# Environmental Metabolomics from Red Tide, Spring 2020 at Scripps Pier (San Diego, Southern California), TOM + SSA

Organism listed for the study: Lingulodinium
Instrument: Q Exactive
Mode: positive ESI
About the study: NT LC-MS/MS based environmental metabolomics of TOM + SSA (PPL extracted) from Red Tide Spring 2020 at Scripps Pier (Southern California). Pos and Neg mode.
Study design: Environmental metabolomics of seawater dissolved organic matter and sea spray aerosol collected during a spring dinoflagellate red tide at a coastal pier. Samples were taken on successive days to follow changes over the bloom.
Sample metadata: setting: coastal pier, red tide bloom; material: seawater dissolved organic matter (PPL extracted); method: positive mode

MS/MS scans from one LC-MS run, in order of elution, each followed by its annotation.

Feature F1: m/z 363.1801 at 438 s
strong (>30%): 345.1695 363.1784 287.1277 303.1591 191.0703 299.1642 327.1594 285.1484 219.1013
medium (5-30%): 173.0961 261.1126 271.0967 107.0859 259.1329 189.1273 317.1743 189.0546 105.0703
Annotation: No confident match or formula.

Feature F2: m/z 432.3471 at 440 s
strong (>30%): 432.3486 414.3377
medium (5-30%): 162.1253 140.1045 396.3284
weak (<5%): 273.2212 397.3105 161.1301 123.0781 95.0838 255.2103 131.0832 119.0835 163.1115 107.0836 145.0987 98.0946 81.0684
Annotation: Likely formula C27H45NO3 ([M+H]+, ion C27H46NO3+). Class: Steroids and steroid derivatives.
Peak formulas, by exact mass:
  273.2212: C19H29O+
  397.3105: C27H41O2+ loss of H2O + NH3
  414.3377: C27H44NO2+ loss of H2O
  432.3486: C27H46NO3+ precursor

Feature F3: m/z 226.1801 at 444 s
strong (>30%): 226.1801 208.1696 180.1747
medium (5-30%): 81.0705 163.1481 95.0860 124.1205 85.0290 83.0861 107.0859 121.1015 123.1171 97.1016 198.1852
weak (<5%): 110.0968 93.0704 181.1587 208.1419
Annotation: Composition C13H24NO2+; not identified further.
Peak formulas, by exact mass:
  81.0705: C6H9+
  83.0861: C6H11+
  85.0290: C4H5O2+
  93.0704: C7H9+
  95.0860: C7H11+
  97.1016: C7H13+
  107.0859: C8H11+
  110.0968: C7H12N+
  121.1015: C9H13+
  123.1171: C9H15+
  163.1481: C12H19+ loss of CH5NO2
  180.1747: C12H22N+ loss of CH2O2
  181.1587: C12H21O+ loss of CH3NO
  198.1852: C12H24NO+ loss of CO
  208.1696: C13H22NO+ loss of H2O
  226.1801: C13H24NO2+ precursor

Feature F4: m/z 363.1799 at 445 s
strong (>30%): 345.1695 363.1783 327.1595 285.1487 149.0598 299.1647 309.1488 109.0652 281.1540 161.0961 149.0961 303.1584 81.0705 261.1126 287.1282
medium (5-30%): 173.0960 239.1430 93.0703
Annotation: Not annotated.

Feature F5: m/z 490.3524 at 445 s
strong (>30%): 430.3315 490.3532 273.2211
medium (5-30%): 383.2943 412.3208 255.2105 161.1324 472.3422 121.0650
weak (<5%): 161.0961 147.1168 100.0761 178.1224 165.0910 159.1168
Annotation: Composition C29H48NO5+; not identified further.
Peak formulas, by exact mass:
  121.0650: C8H9O+
  147.1168: C11H15+
  161.0961: C11H13O+
  161.1324: C12H17+
  255.2105: C19H27+
  273.2211: C19H29O+
  383.2943: C26H39O2+
  412.3208: C27H42NO2+ loss of C2H6O3
  430.3315: C27H44NO3+ loss of C2H4O2
  472.3422: C29H46NO4+ loss of H2O
  490.3532: C29H48NO5+ precursor

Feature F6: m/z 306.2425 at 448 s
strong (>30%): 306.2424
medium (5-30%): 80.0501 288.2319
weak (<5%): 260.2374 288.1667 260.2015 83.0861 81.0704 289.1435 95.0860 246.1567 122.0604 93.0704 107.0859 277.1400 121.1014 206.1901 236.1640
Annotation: Composition C19H32NO2+; not identified further.
Peak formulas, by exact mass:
  80.0501: C5H6N+
  81.0704: C6H9+
  83.0861: C6H11+
  93.0704: C7H9+
  95.0860: C7H11+
  107.0859: C8H11+
  121.1014: C9H13+
  122.0604: C7H8NO+
  206.1901: C14H24N+
  260.2015: C17H26NO+ loss of C2H6O
  260.2374: C18H30N+ loss of CH2O2
  288.2319: C19H30NO+ loss of H2O
  306.2424: C19H32NO2+ precursor

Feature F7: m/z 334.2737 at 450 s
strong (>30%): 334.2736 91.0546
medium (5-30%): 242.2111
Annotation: Likely formula C21H36NO2 ([M]+, ion C21H36NO2+).
Peak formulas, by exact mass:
  91.0546: C7H7+
  242.2111: C14H28NO2+ loss of C7H8
  334.2736: C21H36NO2+ precursor
Structure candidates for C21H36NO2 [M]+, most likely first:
  C[N+](C)(CCCCCCCCCCCC(=O)O)Cc1ccccc1 (in silico): 0.19
  benzyl-(2-decoxy-2-oxoethyl)-dimethylazanium, CCCCCCCCCCOC(=O)C[N+](C)(C)Cc1ccccc1: 0.05
  none of these: 0.76

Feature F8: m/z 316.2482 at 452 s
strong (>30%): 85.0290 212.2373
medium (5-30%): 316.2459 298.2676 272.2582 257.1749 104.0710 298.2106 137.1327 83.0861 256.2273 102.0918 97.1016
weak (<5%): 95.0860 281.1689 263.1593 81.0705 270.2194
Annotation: acylcarnitine; CAR 10:0; C17H33NO4; [M+H]+.
Peak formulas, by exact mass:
  81.0705: C6H9+
  83.0861: C6H11+
  85.0290: C4H5O2+
  95.0860: C7H11+
  97.1016: C7H13+
  102.0918: C5H12NO+
  104.0710: C4H10NO2+
  137.1327: C10H17+
  212.2373: C14H30N+
  256.2273: C15H30NO2+ loss of C2H4O2
  257.1749: C14H25O4+ loss of C3H9N
  272.2582: C16H34NO2+ loss of CO2
  316.2459: C17H34NO4+ precursor

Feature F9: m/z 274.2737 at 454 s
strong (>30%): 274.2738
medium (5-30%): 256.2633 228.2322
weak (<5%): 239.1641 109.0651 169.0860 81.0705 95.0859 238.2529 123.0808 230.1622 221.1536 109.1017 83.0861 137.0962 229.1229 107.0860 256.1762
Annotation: Tentative composition C16H36NO2+.
Peak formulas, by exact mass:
  81.0705: C6H9+
  83.0861: C6H11+
  95.0859: C7H11+
  107.0860: C8H11+
  109.1017: C8H13+
  228.2322: C14H30NO+ loss of C2H6O
  238.2529: C16H32N+ loss of 2 H2O
  256.2633: C16H34NO+ loss of H2O
  274.2738: C16H36NO2+ precursor

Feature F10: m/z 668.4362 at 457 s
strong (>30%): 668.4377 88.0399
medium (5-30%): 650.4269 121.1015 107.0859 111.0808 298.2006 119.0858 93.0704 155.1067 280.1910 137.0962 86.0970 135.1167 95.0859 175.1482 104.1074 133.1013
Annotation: Composition C36H62NO10+; not identified further.
Peak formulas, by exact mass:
  86.0970: C5H12N+
  88.0399: C3H6NO2+
  93.0704: C7H9+
  95.0859: C7H11+
  104.1074: C5H14NO+
  107.0859: C8H11+
  111.0808: C7H11O+
  119.0858: C9H11+
  121.1015: C9H13+
  133.1013: C10H13+
  135.1167: C10H15+
  137.0962: C9H13O+
  155.1067: C9H15O2+
  175.1482: C13H19+
  280.1910: C16H26NO3+
  650.4269: C36H60NO9+ loss of H2O
  668.4377: C36H62NO10+ precursor

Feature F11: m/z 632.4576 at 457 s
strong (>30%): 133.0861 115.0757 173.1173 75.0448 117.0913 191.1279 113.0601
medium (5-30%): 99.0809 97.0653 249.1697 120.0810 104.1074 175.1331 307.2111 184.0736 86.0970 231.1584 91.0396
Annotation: Composition C30H66NO12+; not identified further.
Peak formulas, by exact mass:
  75.0448: C3H7O2+
  91.0396: C3H7O3+
  97.0653: C6H9O+
  99.0809: C6H11O+
  113.0601: C6H9O2+
  115.0757: C6H11O2+
  117.0913: C6H13O2+
  133.0861: C6H13O3+
  173.1173: C9H17O3+
  175.1331: C9H19O3+
  184.0736: C9H12O4+•
  191.1279: C9H19O4+
  249.1697: C12H25O5+
  307.2111: C15H31O6+

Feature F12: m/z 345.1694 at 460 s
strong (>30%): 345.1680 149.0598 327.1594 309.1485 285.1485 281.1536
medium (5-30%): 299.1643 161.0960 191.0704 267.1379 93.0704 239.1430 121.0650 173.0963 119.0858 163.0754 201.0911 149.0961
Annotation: Unknown.

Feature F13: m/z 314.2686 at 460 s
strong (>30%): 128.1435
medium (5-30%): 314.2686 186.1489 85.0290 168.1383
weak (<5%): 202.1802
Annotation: Composition C18H36NO3+; not identified further.
Peak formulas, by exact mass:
  85.0290: C4H5O2+
  128.1435: C8H18N+
  168.1383: C10H18NO+
  186.1489: C10H20NO2+
  314.2686: C18H36NO3+ precursor

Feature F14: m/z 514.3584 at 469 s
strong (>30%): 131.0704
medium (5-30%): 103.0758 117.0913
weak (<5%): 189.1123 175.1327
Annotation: Likely formula C24H48O10 ([M+NH4]+, ion C24H52NO10+). Class: Organooxygen compounds.
Peak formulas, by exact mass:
  103.0758: C5H11O2+
  117.0913: C6H13O2+
  131.0704: C6H11O3+
  189.1123: C9H17O4+
Structure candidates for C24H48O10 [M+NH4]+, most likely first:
  CC(O)COC(C)COC(C)COC(C)COC(C)COC(C)COC(C)COC(C)C(=O)O (in silico): 0.13
  CC(O)COC(C)COC(C)COC(C)COC(C)COC(C)COC(C)COCCC(=O)O: 0.10
  CC(O)COC(C)COC(C)COC(C)C(=O)OC(C)COC(C)COC(C)COC(C)CO: 0.04
  none of these: 0.73

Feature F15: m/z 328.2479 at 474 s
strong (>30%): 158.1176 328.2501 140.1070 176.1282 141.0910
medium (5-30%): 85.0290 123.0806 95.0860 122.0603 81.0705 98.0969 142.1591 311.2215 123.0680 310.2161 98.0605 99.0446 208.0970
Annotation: Composition C18H34NO4+; not identified further.
Peak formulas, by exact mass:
  81.0705: C6H9+
  85.0290: C4H5O2+
  95.0860: C7H11+
  98.0605: C5H8NO+
  98.0969: C6H12N+
  99.0446: C5H7O2+
  122.0603: C7H8NO+
  123.0680: C7H9NO+•
  123.0806: C8H11O+
  140.1070: C8H14NO+
  141.0910: C8H13O2+
  142.1591: C9H20N+
  158.1176: C8H16NO2+
  176.1282: C8H18NO3+
  311.2215: C18H31O4+ loss of NH3
  328.2501: C18H34NO4+ precursor

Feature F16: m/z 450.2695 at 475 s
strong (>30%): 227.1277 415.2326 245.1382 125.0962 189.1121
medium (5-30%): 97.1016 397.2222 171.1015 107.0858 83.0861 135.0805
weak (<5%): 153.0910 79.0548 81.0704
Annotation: Tentative composition C21H40NO9+.
Peak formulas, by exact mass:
  83.0861: C6H11+
  97.1016: C7H13+
  107.0858: C8H11+
  125.0962: C8H13O+
  135.0805: C9H11O+
  153.0910: C9H13O2+
  171.1015: C9H15O3+
  189.1121: C9H17O4+
  227.1277: C12H19O4+
  245.1382: C12H21O5+
  397.2222: C21H33O7+ loss of 2 H2O + NH3
  415.2326: C21H35O8+ loss of H2O + NH3

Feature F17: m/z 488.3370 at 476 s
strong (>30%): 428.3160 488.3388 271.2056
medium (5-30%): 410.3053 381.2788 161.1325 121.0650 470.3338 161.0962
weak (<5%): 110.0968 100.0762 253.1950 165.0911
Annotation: Composition C29H46NO5+; not identified further. Class: Steroids and steroid derivatives.
Peak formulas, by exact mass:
  100.0762: C5H10NO+
  110.0968: C7H12N+
  121.0650: C8H9O+
  161.0962: C11H13O+
  161.1325: C12H17+
  271.2056: C19H27O+
  381.2788: C26H37O2+
  410.3053: C27H40NO2+ loss of C2H6O3
  428.3160: C27H42NO3+ loss of C2H4O2
  488.3388: C29H46NO5+ precursor

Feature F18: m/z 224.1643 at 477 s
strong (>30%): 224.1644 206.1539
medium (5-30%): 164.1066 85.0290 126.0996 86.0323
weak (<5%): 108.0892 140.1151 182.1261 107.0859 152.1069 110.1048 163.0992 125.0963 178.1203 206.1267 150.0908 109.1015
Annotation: Composition C13H22NO2+; not identified further.
Peak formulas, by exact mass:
  85.0290: C4H5O2+
  107.0859: C8H11+
  125.0963: C8H13O+ loss of C5H9NO
  150.0908: C9H12NO+ loss of C4H10O
  152.1069: C9H14NO+ loss of C4H8O
  164.1066: C10H14NO+ loss of C3H8O
  206.1539: C13H20NO+ loss of H2O
  224.1644: C13H22NO2+ precursor

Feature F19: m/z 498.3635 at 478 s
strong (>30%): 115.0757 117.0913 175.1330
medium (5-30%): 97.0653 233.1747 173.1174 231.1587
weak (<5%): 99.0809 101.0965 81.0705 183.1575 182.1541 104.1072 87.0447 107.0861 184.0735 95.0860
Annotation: Likely formula C24H48O9 ([M+NH4]+, ion C24H52NO9+).
Peak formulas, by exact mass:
  81.0705: C6H9+
  97.0653: C6H9O+
  99.0809: C6H11O+
  101.0965: C6H13O+
  115.0757: C6H11O2+
  117.0913: C6H13O2+
  173.1174: C9H17O3+
  175.1330: C9H19O3+
  182.1541: C11H20NO+
  231.1587: C12H23O4+
  233.1747: C12H25O4+

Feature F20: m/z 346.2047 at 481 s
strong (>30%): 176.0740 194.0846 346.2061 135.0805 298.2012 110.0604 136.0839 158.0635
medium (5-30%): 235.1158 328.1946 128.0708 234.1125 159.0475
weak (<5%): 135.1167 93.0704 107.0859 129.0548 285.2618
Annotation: Tentative composition C17H32NO4S+.
Peak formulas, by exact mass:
  93.0704: C7H9+
  110.0604: C6H8NO+
  128.0708: C6H10NO2+
  135.0805: C9H11O+
  135.1167: C10H15+
  158.0635: C7H12NOS+
  159.0475: C7H11O2S+
  176.0740: C7H14NO2S+
  194.0846: C7H16NO3S+
  235.1158: C14H19OS+
  298.2012: C16H28NO4+ loss of CH4S
  328.1946: C17H30NO3S+ loss of H2O
  346.2061: C17H32NO4S+ precursor

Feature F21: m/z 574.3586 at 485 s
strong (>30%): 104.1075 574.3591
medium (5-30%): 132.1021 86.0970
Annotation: Ion C29H52NO10+; neutral C29H51NO10, RDBE 5; structure open.
Peak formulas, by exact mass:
  86.0970: C5H12N+
  104.1075: C5H14NO+
  132.1021: C6H14NO2+
  574.3591: C29H52NO10+ precursor

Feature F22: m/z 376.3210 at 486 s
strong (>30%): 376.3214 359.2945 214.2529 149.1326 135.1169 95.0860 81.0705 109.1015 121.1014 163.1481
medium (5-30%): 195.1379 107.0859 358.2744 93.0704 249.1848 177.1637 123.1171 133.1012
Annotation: Likely formula C24H41NO2 ([M+H]+, ion C24H42NO2+). Class: Steroids and steroid derivatives.
Peak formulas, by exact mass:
  81.0705: C6H9+
  93.0704: C7H9+
  95.0860: C7H11+
  107.0859: C8H11+
  109.1015: C8H13+
  121.1014: C9H13+
  123.1171: C9H15+
  133.1012: C10H13+
  135.1169: C10H15+
  149.1326: C11H17+
  163.1481: C12H19+
  177.1637: C13H21+
  195.1379: C12H19O2+
  214.2529: C14H32N+
  249.1848: C16H25O2+
  359.2945: C24H39O2+ loss of NH3
  376.3214: C24H42NO2+ precursor
Structure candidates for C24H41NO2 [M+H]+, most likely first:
  CC(CCC(=O)O)C1CCC2C3CCC4CC(N)CCC4(C)C3CCC12C (in silico): 0.11
  CC(CCC(=O)O)C1C(N)CC2C3CCC4CCCCC4(C)C3CCC21C: 0.04
  CC(C(N)CC(=O)O)C1CCC2C3CCC4CCCCC4(C)C3CCC12C: 0.03
  CC(CCC(=O)ON)C1CCC2C3CCC4CCCCC4(C)C3CCC12C: 0.03
  none of these: 0.79

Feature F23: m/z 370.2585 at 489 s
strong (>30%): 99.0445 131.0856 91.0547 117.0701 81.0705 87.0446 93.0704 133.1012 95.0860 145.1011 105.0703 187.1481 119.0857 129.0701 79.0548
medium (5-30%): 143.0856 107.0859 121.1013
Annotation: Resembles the [M+NH4]+ spectrum of 7-hydroxy-1,4a-dimethyl-9-oxo-7-propan-2-yl-2,3,4,4b,5,6,10,10a-octahydrophenanthrene-1-carboxylic acid (CC(C)C1(O)C=C2C(=O)CC3C(C)(C(=O)O)CCCC3(C)C2CC1, m/z 352.2482); the precursor differs by +H2O. (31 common, 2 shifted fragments) That gives C20H36NO5+. The scaffold is a hypothesis.
Peak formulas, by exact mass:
  79.0548: C6H7+
  81.0705: C6H9+
  87.0446: C4H7O2+
  91.0547: C7H7+
  93.0704: C7H9+
  95.0860: C7H11+
  105.0703: C8H9+
  107.0859: C8H11+
  117.0701: C9H9+
  119.0857: C9H11+
  121.1013: C9H13+
  129.0701: C10H9+
  131.0856: C10H11+
  133.1012: C10H13+
  143.0856: C11H11+
  145.1011: C11H13+

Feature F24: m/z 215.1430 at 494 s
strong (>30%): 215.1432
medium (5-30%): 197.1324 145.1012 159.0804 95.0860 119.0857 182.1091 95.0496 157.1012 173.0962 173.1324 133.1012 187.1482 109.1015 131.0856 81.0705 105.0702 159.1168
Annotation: Composition C15H19O+; not identified further. Class: Prenol lipids.
Peak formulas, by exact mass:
  81.0705: C6H9+
  95.0496: C6H7O+
  95.0860: C7H11+
  105.0702: C8H9+
  109.1015: C8H13+
  119.0857: C9H11+ loss of C6H8O
  131.0856: C10H11+ loss of C5H8O
  133.1012: C10H13+ loss of C5H6O
  145.1012: C11H13+ loss of C4H6O
  157.1012: C12H13+ loss of C3H6O
  159.0804: C11H11O+ loss of C4H8
  159.1168: C12H15+ loss of C3H4O
  173.0962: C12H13O+ loss of C3H6
  173.1324: C13H17+ loss of C2H2O
  182.1091: C14H14+•
  187.1482: C14H19+ loss of CO
  197.1324: C15H17+ loss of H2O
  215.1432: C15H19O+ precursor

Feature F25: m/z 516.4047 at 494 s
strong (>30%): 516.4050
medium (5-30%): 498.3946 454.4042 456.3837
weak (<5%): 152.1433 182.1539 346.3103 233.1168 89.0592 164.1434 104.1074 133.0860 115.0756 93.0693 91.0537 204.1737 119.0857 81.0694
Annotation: Composition C32H54NO4+; not identified further.
Peak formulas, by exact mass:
  104.1074: C5H14NO+
  152.1433: C10H18N+
  164.1434: C11H18N+
  182.1539: C11H20NO+
  233.1168: C14H17O3+
  346.3103: C23H40NO+
  454.4042: C31H52NO+ loss of CH2O3
  456.3837: C30H50NO2+ loss of C2H4O2
  498.3946: C32H52NO3+ loss of H2O
  516.4050: C32H54NO4+ precursor

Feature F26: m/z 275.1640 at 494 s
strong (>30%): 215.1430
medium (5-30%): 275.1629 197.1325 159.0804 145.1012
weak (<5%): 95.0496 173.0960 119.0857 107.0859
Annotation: Composition C17H23O3+; not identified further.
Peak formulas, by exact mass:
  95.0496: C6H7O+
  145.1012: C11H13+
  159.0804: C11H11O+
  197.1325: C15H17+ loss of C2H6O3
  215.1430: C15H19O+ loss of C2H4O2
  275.1629: C17H23O3+ precursor

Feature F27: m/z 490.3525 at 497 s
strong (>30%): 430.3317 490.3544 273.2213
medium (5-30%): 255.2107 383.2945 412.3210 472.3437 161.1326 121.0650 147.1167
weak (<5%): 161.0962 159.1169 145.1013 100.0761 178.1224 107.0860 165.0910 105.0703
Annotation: Composition C29H48NO5+; not identified further. Class: Steroids and steroid derivatives.
Peak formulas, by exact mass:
  121.0650: C8H9O+
  147.1167: C11H15+
  159.1169: C12H15+
  161.0962: C11H13O+
  161.1326: C12H17+
  255.2107: C19H27+
  273.2213: C19H29O+
  383.2945: C26H39O2+
  412.3210: C27H42NO2+ loss of C2H6O3
  430.3317: C27H44NO3+ loss of C2H4O2
  472.3437: C29H46NO4+ loss of H2O
  490.3544: C29H48NO5+ precursor

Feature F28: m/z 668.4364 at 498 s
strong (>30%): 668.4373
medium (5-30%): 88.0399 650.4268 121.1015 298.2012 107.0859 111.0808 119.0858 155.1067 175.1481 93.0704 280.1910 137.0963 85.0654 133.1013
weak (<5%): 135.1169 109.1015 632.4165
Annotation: Composition C36H62NO10+; not identified further.
Peak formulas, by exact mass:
  85.0654: C5H9O+
  88.0399: C3H6NO2+
  93.0704: C7H9+
  107.0859: C8H11+
  109.1015: C8H13+
  111.0808: C7H11O+
  119.0858: C9H11+
  121.1015: C9H13+
  133.1013: C10H13+
  135.1169: C10H15+
  137.0963: C9H13O+
  155.1067: C9H15O2+
  175.1481: C13H19+
  280.1910: C16H26NO3+
  298.2012: C16H28NO4+
  632.4165: C36H58NO8+ loss of 2 H2O
  650.4268: C36H60NO9+ loss of H2O
  668.4373: C36H62NO10+ precursor

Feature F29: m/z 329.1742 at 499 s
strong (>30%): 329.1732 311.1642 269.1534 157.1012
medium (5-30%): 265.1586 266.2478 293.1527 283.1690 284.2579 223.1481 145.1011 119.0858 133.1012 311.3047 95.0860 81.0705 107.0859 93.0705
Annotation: Unassigned.
